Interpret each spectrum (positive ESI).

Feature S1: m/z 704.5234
strong (>30%): 563.5040 [C36H67O4+ loss of C2H8NO4P]
medium (5-30%): 81.0701 [C6H9+] 83.0858 [C6H11+] 85.1015 [C6H13+] 95.0857 [C7H11+] 97.1012 [C7H13+] 109.1013 [C8H13+]
weak (<5%): 93.0701 121.1014 [C9H13+] 123.1170 [C9H15+] 135.1169 [C10H15+] 294.2782
Annotation?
Level 3: PE 33:1 | C38H74NO8P | [M+H]+. Observed at 19.5 min.

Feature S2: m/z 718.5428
strong (>30%): 563.5041 [C36H67O4+ loss of C3H10NO4P]
medium (5-30%): 81.0702 [C6H9+] 83.0857 [C6H11+] 85.1014 [C6H13+] 95.0857 [C7H11+] 97.1013 [C7H13+] 109.1014 [C8H13+] 121.1013 [C9H13+] 123.1170 [C9H15+] 135.1168 [C10H15+] 195.0031 577.5204 [C37H69O4+ loss of C2H8NO4P]
weak (<5%): 93.0700 [C7H9+] 149.1328 [C11H17+]
Which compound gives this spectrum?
Ion formula C39H77NO8P+; adduct and structure open. Likely class: Glycerophospholipids. Confidence 0.95. Observed at 19.7 min.

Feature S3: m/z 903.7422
strong (>30%): 903.7415 [precursor]
medium (5-30%): 81.0702 [C6H9+] 93.0699 [C7H9+] 95.0856 [C7H11+] 109.1011 [C8H13+] 601.5212 [C39H69O4+] 621.4886 623.4990 [C39H68NaO4+]
weak (<5%): 79.0546 [C6H7+] 83.0859 [C6H11+] 91.0544 [C7H7+] 97.1013 [C7H13+] 105.1139 107.0859 [C8H11+] 121.1014 [C9H13+] 123.1170 [C9H15+] 133.1011 [C10H13+] 135.1172 [C10H15+] 149.1340 295.9023 476.1745 599.5043
What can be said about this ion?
C57H100NaO6+; most likely C57H100O6 as [M+Na]+. No structure assigned. Confidence 0.98. Observed at 19.6 min.

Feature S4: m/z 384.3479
strong (>30%): 321.3149 [C22H41O+ loss of CH5NO2] 338.3417 [C22H44NO+ loss of CH2O2]
medium (5-30%): 81.0701 [C6H9+] 83.0857 [C6H11+] 85.1016 [C6H13+] 90.0549 [C3H8NO2+] 95.0855 [C7H11+] 97.1011 [C7H13+] 100.0757 [C5H10NO+] 107.0857 [C8H11+] 109.1013 [C8H13+] 111.1169 [C8H15+] 114.0916 [C6H12NO+] 121.1011 [C9H13+] 128.1068 [C7H14NO+] 135.1171 [C10H15+] 149.1326 [C11H17+] 163.1485 [C12H19+] 303.3055 [C22H39+ loss of CH7NO3]
weak (<5%): 93.0698 111.0802 [C7H11O+] 177.1644 [C13H21+]
What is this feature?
C23H46NO3+; most likely C23H45NO3 as [M+H]+. No structure assigned. Confidence 0.97. Observed at 19.7 min.
Ranked candidates for C23H45NO3 [M+H]+: 23-amino-23-oxotricosanoic acid, NC(=O)CCCCCCCCCCCCCCCCCCCCCC(=O)O (0.14); other (0.86)

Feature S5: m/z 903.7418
strong (>30%): 903.7431 [precursor]
medium (5-30%): 81.0702 [C6H9+] 95.0856 [C7H11+] 623.5029
weak (<5%): 83.0859 [C6H11+] 93.0701 [C7H9+] 107.0855 [C8H11+] 109.1011 [C8H13+] 120.0524 121.1013 [C9H13+] 123.1164 [C9H15+] 140.9042 169.9535 218.9892 221.1290 366.7701 601.5124 621.4905 [C41H65O4+]
Identity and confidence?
C57H100NaO6+; most likely C57H100O6 as [M+Na]+. No structure assigned. Likely class: Glycerolipids. Confidence 0.94. Observed at 19.4 min.

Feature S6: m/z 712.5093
strong (>30%): 523.4722 [C33H63O4+ loss of C3H12NO6P]
medium (5-30%): 81.0702 [C6H9+] 83.0857 [C6H11+] 85.1014 [C6H13+] 95.0856 [C7H11+] 109.1014 [C8H13+] 120.9660 164.0081 571.4686
weak (<5%): 123.1171
Which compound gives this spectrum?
Lipid: PG 30:0 (C36H71O10P, [M+NH4]+). Observed at 19.7 min.

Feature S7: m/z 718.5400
strong (>30%): 563.5036 [C36H67O4+ loss of C3H10NO4P]
medium (5-30%): 81.0701 [C6H9+] 83.0858 [C6H11+] 85.1014 [C6H13+] 95.0856 [C7H11+] 97.1016 [C7H13+] 109.1015 [C8H13+] 121.1010 [C9H13+] 123.1168 [C9H15+] 135.1168 [C10H15+] 195.0030 577.5187 [C37H69O4+ loss of C2H8NO4P]
weak (<5%): 93.0700 [C7H9+] 149.1331 239.2372 [C16H31O+]
Which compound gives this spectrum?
Ion formula C39H77NO8P+; adduct and structure open. Likely class: Glycerophospholipids. Confidence 0.95. Observed at 19.6 min.

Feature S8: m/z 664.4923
strong (>30%): 523.4725 [C33H63O4+ loss of C2H8NO4P]
medium (5-30%): 81.0701 [C6H9+] 83.0857 [C6H11+] 85.1013 [C6H13+] 95.0856 [C7H11+] 97.1013 [C7H13+] 109.1014 [C8H13+] 123.1169 [C9H15+]
weak (<5%): 211.2059 [C14H27O+] 254.2481 [C16H32NO+]
Identity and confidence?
Lipid: PE 30:0 (C35H70NO8P, [M+H]+). Observed at 19.5 min.

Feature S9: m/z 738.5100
strong (>30%): 597.4886 [C39H65O4+ loss of C2H8NO4P]
medium (5-30%): 79.0546 [C6H7+] 81.0701 [C6H9+] 91.0544 [C7H7+] 93.0699 [C7H9+] 95.0856 [C7H11+] 105.0705 [C8H9+] 107.0859 [C8H11+] 109.1013 [C8H13+] 121.1014 [C9H13+] 133.1016 [C10H13+] 135.1168 [C10H15+] 147.1174 [C11H15+] 149.1328 [C11H17+] 161.1324 [C12H17+] 317.2494 [C21H33O2+]
weak (<5%): 83.0859 [C6H11+] 97.1011 [C7H13+] 119.0857 159.1171 [C12H15+] 337.2723 549.4894
Annotation?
PE 36:5, C41H72NO8P, [M+H]+; phosphatidylethanolamine by its class-specific fragments. Observed at 19.6 min.

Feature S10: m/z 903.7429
strong (>30%): 903.7424 [precursor]
medium (5-30%): 81.0702 [C6H9+] 93.0700 [C7H9+] 95.0857 [C7H11+] 109.1012 [C8H13+] 121.1013 [C9H13+] 601.5251 621.4856 623.4996 [C39H68NaO4+]
weak (<5%): 79.0546 [C6H7+] 83.0859 [C6H11+] 97.0649 [C6H9O+] 97.1013 [C7H13+] 107.0857 [C8H11+] 119.0858 [C9H11+] 123.1172 [C9H15+] 135.1171 [C10H15+] 295.0215 599.5054 [C39H67O4+] 603.5328 691.9986 881.1523
What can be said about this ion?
C57H100NaO6+; most likely C57H100O6 as [M+Na]+. No structure assigned. Confidence 0.97. Observed at 19.5 min.

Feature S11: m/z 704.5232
strong (>30%): 563.5035 [C36H67O4+ loss of C2H8NO4P]
medium (5-30%): 81.0701 [C6H9+] 83.0857 [C6H11+] 95.0856 [C7H11+] 97.1012 [C7H13+] 109.1012 [C8H13+] 121.1009 [C9H13+]
weak (<5%): 85.1014 [C6H13+] 93.0700 135.1168 [C10H15+] 239.2375
Annotation?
Level 3: PE 33:1 | C38H74NO8P | [M+H]+. Observed at 19.4 min.

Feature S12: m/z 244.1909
strong (>30%): 81.0701 [C6H9+ loss of C7H17NO3] 83.0857 [C6H11+ loss of C7H15NO3] 95.0856 [C7H11+ loss of C6H15NO3] 97.1013 [C7H13+ loss of C6H13NO3] 107.0856 [C8H11+ loss of C5H15NO3] 121.1012 [C9H13+ loss of C4H13NO3] 163.1483 [C12H19+ loss of CH7NO3] 181.1588 [C12H21O+ loss of CH5NO2]
medium (5-30%): 79.0544 [C6H7+ loss of C7H19NO3] 93.0700 [C7H9+ loss of C6H17NO3] 97.0649 [C6H9O+ loss of C7H17NO2] 109.1012 [C8H13+ loss of C5H13NO3] 111.0806 [C7H11O+ loss of C6H15NO2] 111.1170 [C8H15+ loss of C5H11NO3] 123.1171 [C9H15+ loss of C4H11NO3] 125.0962 [C8H13O+ loss of C5H13NO2] 135.1171 [C10H15+ loss of C3H11NO3] 198.1855 [C12H24NO+ loss of CH2O2] 209.1537 [C13H21O2+ loss of H2O + NH3] 226.1805 [C13H24NO2+ loss of H2O] 227.1645 [C13H23O3+ loss of NH3] 244.1908 [precursor]
Identity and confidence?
Ion formula C13H26NO3+; adduct and structure open. Confidence 1.00. Observed at 19.5 min.

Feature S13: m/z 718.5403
strong (>30%): 563.5037 [C36H67O4+ loss of C3H10NO4P]
medium (5-30%): 81.0702 [C6H9+] 83.0858 [C6H11+] 85.1014 [C6H13+] 95.0856 [C7H11+] 97.1013 [C7H13+] 109.1012 [C8H13+] 121.1012 [C9H13+] 123.1169 [C9H15+] 135.1168 [C10H15+] 577.5195 [C37H69O4+ loss of C2H8NO4P]
weak (<5%): 93.0701 107.0857 149.1325 195.0026 239.2376
What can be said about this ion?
Ion formula C39H77NO8P+; adduct and structure open. Confidence 0.95. Observed at 19.5 min.

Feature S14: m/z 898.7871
strong (>30%): 81.0701 [C6H9+] 95.0857 [C7H11+] 599.5040 [C39H67O4+] 601.5196 [C39H69O4+]
medium (5-30%): 79.0546 [C6H7+] 83.0858 [C6H11+] 91.0544 [C7H7+] 93.0700 [C7H9+] 97.1013 [C7H13+] 105.0699 [C8H9+] 107.0857 [C8H11+] 109.1013 [C8H13+] 119.0857 [C9H11+] 121.1012 [C9H13+] 123.1171 [C9H15+] 133.1012 [C10H13+] 135.1169 [C10H15+] 147.1169 [C11H15+] 149.1328 [C11H17+] 263.2368 [C18H31O+] 265.2529 [C18H33O+] 603.5353 [C39H71O4+]
What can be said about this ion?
Lipid: TG 54:5 (C57H100O6, [M+NH4]+). Observed at 19.6 min.

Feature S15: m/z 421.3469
strong (>30%): 295.2061 [C21H27O+ loss of C9H18] 403.3362 [C30H43+ loss of H2O] 421.3470 [precursor]
medium (5-30%): 83.0857 [C6H11+] 95.0856 [C7H11+] 109.1013 [C8H13+] 145.1012 [C11H13+] 157.1014 [C12H13+] 159.1171 [C12H15+] 169.1013 [C13H13+] 171.1170 [C13H15+] 183.1170 [C14H15+] 195.1165 [C15H15+] 197.1327 [C15H17+] 225.1637 [C17H21+ loss of C13H24O] 251.1797 [C19H23+ loss of C11H22O] 267.2108 [C20H27+ loss of C10H18O] 269.1902 [C19H25O+ loss of C11H20] 269.2264 [C20H29+ loss of C10H16O] 309.2207 [C22H29O+ loss of C8H16] 309.2577 [C23H33+ loss of C7H12O] 351.2692 [C25H35O+ loss of C5H10]
What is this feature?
Ion formula C30H45O+; adduct and structure open. Confidence 0.99. Observed at 19.4 min.

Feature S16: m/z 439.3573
strong (>30%): 313.2160 [C21H29O2+ loss of C9H18]
medium (5-30%): 83.0856 [C6H11+] 95.0857 [C7H11+] 109.1014 [C8H13+] 143.0853 [C11H11+] 145.1010 [C11H13+] 157.1016 [C12H13+] 159.1170 [C12H15+] 169.1013 [C13H13+] 171.1167 [C13H15+] 185.1324 [C14H17+] 197.1325 [C15H17+] 269.2264 [C20H29+ loss of C10H18O2] 287.2006 [C19H27O2+ loss of C11H20] 309.2572 [C23H33+ loss of C7H14O2] 311.2729 [C23H35+ loss of C7H12O2] 327.2318 [C22H31O2+ loss of C8H16] 341.2475 [C23H33O2+ loss of C7H14] 403.3362 [C30H43+ loss of 2 H2O] 421.3460 [C30H45O+ loss of H2O] 439.3589 [precursor]
weak (<5%): 183.1168 [C14H15+]
What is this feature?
Ion formula C30H47O2+; adduct and structure open. Confidence 0.97. Observed at 19.5 min.

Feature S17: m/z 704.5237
strong (>30%): 563.5040 [C36H67O4+ loss of C2H8NO4P]
medium (5-30%): 81.0701 [C6H9+] 83.0858 [C6H11+] 85.1014 [C6H13+] 95.0856 [C7H11+] 97.1013 [C7H13+] 109.1013 [C8H13+] 121.1013 [C9H13+] 135.1170 [C10H15+]
weak (<5%): 93.0701 [C7H9+] 123.1169 294.2790 [C19H36NO+]
What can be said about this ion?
Fragments are those of a phosphatidylethanolamine. Mass fits PE 33:1, C38H74NO8P, as [M+H]+. Observed at 19.6 min.

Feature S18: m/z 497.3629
strong (>30%): 313.2164 [C21H29O2+ loss of C11H20O2] 437.3436 [C30H45O2+ loss of C2H4O2]
medium (5-30%): 95.0857 [C7H11+] 107.0854 [C8H11+] 123.1169 [C9H15+] 161.0966 [C11H13O+] 173.0964 [C12H13O+] 185.0970 [C13H13O+] 187.1121 [C13H15O+] 199.1121 [C14H15O+] 213.1275 [C15H17O+] 295.2057 [C21H27O+] 323.2384 [C23H31O+ loss of C9H18O3] 419.3309 [C30H43O+ loss of C2H6O3]
weak (<5%): 83.0854 [C6H11+] 159.0802 [C11H11O+] 163.1490 [C12H19+] 227.1441 [C16H19O+] 269.1909 [C19H25O+] 353.2463 [C24H33O2+ loss of C8H16O2] 401.3197 [C30H41+ loss of C2H8O4] 497.3568
What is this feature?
Ion formula C32H49O4+; adduct and structure open. Confidence 0.96. Observed at 19.6 min.

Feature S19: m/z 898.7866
strong (>30%): 81.0702 [C6H9+] 95.0857 [C7H11+] 599.5040 [C39H67O4+] 601.5193 [C39H69O4+]
medium (5-30%): 79.0546 [C6H7+] 83.0858 [C6H11+] 91.0544 [C7H7+] 93.0700 [C7H9+] 97.1013 [C7H13+] 107.0857 [C8H11+] 109.1014 [C8H13+] 119.0859 [C9H11+] 121.1012 [C9H13+] 123.1169 [C9H15+] 133.1012 [C10H13+] 135.1169 [C10H15+] 137.1326 [C10H17+] 147.1168 [C11H15+] 149.1329 [C11H17+] 163.1479 [C12H19+] 263.2379 [C18H31O+] 603.5354 [C39H71O4+]
Best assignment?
Level 3: TG 54:5 | C57H100O6 | [M+NH4]+. Observed at 19.5 min.

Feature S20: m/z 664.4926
strong (>30%): 523.4725 [C33H63O4+ loss of C2H8NO4P]
medium (5-30%): 81.0701 [C6H9+] 83.0857 [C6H11+] 85.1014 [C6H13+] 95.0857 [C7H11+] 109.1013 [C8H13+] 123.1168 [C9H15+] 142.9387
weak (<5%): 97.1014 [C7H13+] 211.2066 239.2369 254.2484 563.2751
Best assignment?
[M+H]+ of PE 30:0, C35H70NO8P (rule-based lipid annotation). Observed at 19.6 min.

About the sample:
Source: Fusarium culmorum
MS platform: Q-Exactive
Preparation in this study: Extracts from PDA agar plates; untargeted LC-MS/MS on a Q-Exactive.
Treatment: monoculture
Medium: PDA agar
Data set: Fusarium - Serratia Interaction
